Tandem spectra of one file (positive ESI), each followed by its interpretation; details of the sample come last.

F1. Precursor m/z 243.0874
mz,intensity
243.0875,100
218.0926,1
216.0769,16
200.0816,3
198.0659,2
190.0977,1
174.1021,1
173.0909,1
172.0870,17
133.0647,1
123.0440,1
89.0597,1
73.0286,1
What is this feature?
C12H10N4O2, seen as [M+H]+. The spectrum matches lumichrome, Cc1cc2nc3[nH]c(=O)[nH]c(=O)c3nc2cc1C (MSI level 2). No standard was run, so an isomer is possible. Observed at 3.2 min.

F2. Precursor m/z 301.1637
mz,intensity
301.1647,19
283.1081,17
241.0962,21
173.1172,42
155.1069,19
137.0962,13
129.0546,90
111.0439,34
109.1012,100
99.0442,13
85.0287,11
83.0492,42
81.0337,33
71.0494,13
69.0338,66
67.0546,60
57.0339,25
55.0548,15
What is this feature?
Composition C15H25O6+; not identified further. Observed at 3.2 min.

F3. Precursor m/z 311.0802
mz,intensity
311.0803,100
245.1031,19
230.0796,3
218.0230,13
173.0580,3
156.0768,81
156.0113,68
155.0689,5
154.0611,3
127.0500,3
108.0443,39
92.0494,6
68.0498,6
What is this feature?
[M+H]+, C12H14N4O4S, COc1cc(NS(=O)(=O)c2ccc(N)cc2)nc(OC)n1, Sulfadimethoxine [level 2] No standard was run, so an isomer is possible. Observed at 3.6 min.

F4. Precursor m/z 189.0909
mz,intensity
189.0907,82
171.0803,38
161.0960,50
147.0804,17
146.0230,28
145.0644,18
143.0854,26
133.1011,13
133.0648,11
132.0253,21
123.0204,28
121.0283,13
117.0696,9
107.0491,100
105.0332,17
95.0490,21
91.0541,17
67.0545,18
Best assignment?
Fragment formulas: 171.0803 C12H11O+, 161.0960 C11H13O+, 143.0854 C11H11+, 107.0491 C7H7O+. Composition C12H13O2+; not identified further. Observed at 4.0 min.

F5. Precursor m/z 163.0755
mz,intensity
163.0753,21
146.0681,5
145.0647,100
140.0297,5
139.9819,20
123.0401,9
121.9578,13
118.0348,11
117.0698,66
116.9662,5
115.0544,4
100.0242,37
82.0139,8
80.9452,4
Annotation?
Likely formula C10H10O2 ([M+H]+, ion C10H11O2+). Observed at 4.1 min.

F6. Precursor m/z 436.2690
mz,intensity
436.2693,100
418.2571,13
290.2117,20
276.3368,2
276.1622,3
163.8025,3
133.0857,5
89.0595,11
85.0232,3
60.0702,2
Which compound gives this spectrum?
Composition C24H38NO6+; not identified further. Observed at 4.1 min.

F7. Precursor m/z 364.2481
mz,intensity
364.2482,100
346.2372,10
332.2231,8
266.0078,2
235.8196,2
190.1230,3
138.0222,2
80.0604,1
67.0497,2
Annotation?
Composition C21H34NO4+; not identified further. Observed at 4.1 min.
Candidates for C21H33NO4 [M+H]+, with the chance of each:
- COc1cc2c(cc1OCCCO)CCN1CC(CC(C)C)C(O)CC21: 0.11
- Cardiopetalidine, CCN1CC2(C)CCC(O)C34C5CC6CCC(O)(C5C6O)C(O)(CC23)C14: 0.08
- CCN1CC2(C)CCC(O)C34C1C(CC23)C1(O)CC2(OC)CC4C21CO: 0.05
- not listed: 0.76

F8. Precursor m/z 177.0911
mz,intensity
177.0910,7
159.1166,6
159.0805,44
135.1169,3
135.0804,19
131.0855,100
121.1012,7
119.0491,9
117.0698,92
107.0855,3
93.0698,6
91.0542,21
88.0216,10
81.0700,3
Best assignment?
Likely formula C11H12O2 ([M+H]+, ion C11H13O2+). Observed at 4.2 min.

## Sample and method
Organism or sample type: Mus musculus
MS platform: Q Exactive
Material: serum
Strain: C57BL/6N
Treatment: control (no sleep deprivation)
Health: healthy
Method: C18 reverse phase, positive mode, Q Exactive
Extract: methanol-water (4:1)
Data set: ONR Primary - plasma
Keywords: sleep, GNPS, plasma, metabolomics
